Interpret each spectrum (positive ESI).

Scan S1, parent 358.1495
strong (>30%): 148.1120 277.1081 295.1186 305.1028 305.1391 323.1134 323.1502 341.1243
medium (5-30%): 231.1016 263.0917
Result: Composition C16H24NO8+; not identified further. RT = 251 s.
Fragment ions: 231.1016 C14H15O3+; 263.0917 C14H15O5+ loss of C2H9NO3; 277.1081 C15H17O5+ loss of CH7NO3; 295.1186 C15H19O6+ loss of CH5NO2; 305.1028 C16H17O6+ loss of 2 H2O + NH3; 323.1134 C16H19O7+ loss of H2O + NH3; 341.1243 C16H21O8+ loss of NH3

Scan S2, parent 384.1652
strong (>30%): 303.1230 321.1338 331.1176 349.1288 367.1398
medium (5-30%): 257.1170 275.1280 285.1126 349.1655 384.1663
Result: Ion C18H26NO8+, likely [M+NH4]+ of C18H22O8; structure open. RT = 253 s.
Fragment ions: 275.1280 C16H19O4+; 285.1126 C17H17O4+ loss of CH9NO4; 303.1230 C17H19O5+ loss of CH7NO3; 321.1338 C17H21O6+ loss of CH5NO2; 331.1176 C18H19O6+ loss of 2 H2O + NH3; 349.1288 C18H21O7+ loss of H2O + NH3; 367.1398 C18H23O8+ loss of NH3; 384.1663 C18H26NO8+ (precursor)

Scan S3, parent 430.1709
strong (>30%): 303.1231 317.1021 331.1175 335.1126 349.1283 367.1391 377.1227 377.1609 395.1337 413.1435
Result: Ion C19H28NO10+, likely [M+NH4]+ of C19H24O10; structure open. RT = 251 s.
Fragment ions: 303.1231 C17H19O5+; 317.1021 C17H17O6+; 331.1175 C18H19O6+ loss of CH9NO4; 335.1126 C17H19O7+ loss of C2H9NO3; 349.1283 C18H21O7+ loss of CH7NO3; 367.1391 C18H23O8+ loss of CH5NO2; 395.1337 C19H23O9+ loss of H2O + NH3

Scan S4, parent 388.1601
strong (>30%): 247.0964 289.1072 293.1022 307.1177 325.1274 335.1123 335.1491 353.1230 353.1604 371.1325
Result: Ion C17H26NO9+, likely [M+NH4]+ of C17H22O9; structure open. RT = 249 s.
Fragment ions: 247.0964 C14H15O4+; 289.1072 C16H17O5+ loss of CH9NO4; 293.1022 C15H17O6+ loss of C2H9NO3; 307.1177 C16H19O6+ loss of CH7NO3; 353.1230 C17H21O8+ loss of H2O + NH3

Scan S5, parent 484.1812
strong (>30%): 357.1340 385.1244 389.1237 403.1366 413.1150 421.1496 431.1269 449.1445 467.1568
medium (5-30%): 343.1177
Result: Composition C22H30NO11+; not identified further. RT = 249 s.
Fragment ions: 343.1177 C19H19O6+; 357.1340 C20H21O6+; 389.1237 C20H21O8+ loss of C2H9NO3; 421.1496 C21H25O9+ loss of CH5NO2; 449.1445 C22H25O10+ loss of H2O + NH3; 467.1568 C22H27O11+ loss of NH3

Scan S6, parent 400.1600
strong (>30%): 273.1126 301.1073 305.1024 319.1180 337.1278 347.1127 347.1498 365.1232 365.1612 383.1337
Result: Ion C18H26NO9+, likely [M+NH4]+ of C18H22O9; structure open. RT = 248 s.
Fragment ions: 273.1126 C16H17O4+; 301.1073 C17H17O5+ loss of CH9NO4; 305.1024 C16H17O6+ loss of C2H9NO3; 319.1180 C17H19O6+ loss of CH7NO3; 347.1127 C18H19O7+ loss of 2 H2O + NH3; 365.1232 C18H21O8+ loss of H2O + NH3; 383.1337 C18H23O9+ loss of NH3

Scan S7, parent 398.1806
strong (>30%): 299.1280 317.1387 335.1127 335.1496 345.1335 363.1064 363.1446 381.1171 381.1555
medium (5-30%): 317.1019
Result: Ion C19H28NO8+, likely [M+NH4]+ of C19H24O8; structure open. RT = 254 s.
Fragment ions: 299.1280 C18H19O4+ loss of CH9NO4; 317.1019 C17H17O6+ loss of C2H11NO2; 317.1387 C18H21O5+ loss of CH7NO3; 335.1127 C17H19O7+ loss of C2H9NO; 335.1496 C18H23O6+ loss of CH5NO2; 345.1335 C19H21O6+ loss of 2 H2O + NH3; 363.1446 C19H23O7+ loss of H2O + NH3; 381.1555 C19H25O8+ loss of NH3

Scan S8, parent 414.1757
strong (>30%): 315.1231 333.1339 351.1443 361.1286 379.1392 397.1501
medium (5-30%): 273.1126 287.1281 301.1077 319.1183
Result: Ion C19H28NO9+, likely [M+NH4]+ of C19H24O9; structure open. RT = 252 s.
Fragment ions: 273.1126 C16H17O4+; 287.1281 C17H19O4+; 301.1077 C17H17O5+; 315.1231 C18H19O5+ loss of CH9NO4; 319.1183 C17H19O6+ loss of C2H9NO3; 333.1339 C18H21O6+ loss of CH7NO3; 351.1443 C18H23O7+ loss of CH5NO2; 361.1286 C19H21O7+ loss of 2 H2O + NH3; 379.1392 C19H23O8+ loss of H2O + NH3; 397.1501 C19H25O9+ loss of NH3

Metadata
Source given for the study: environmental samples
Acquired on: Q Exactive
Study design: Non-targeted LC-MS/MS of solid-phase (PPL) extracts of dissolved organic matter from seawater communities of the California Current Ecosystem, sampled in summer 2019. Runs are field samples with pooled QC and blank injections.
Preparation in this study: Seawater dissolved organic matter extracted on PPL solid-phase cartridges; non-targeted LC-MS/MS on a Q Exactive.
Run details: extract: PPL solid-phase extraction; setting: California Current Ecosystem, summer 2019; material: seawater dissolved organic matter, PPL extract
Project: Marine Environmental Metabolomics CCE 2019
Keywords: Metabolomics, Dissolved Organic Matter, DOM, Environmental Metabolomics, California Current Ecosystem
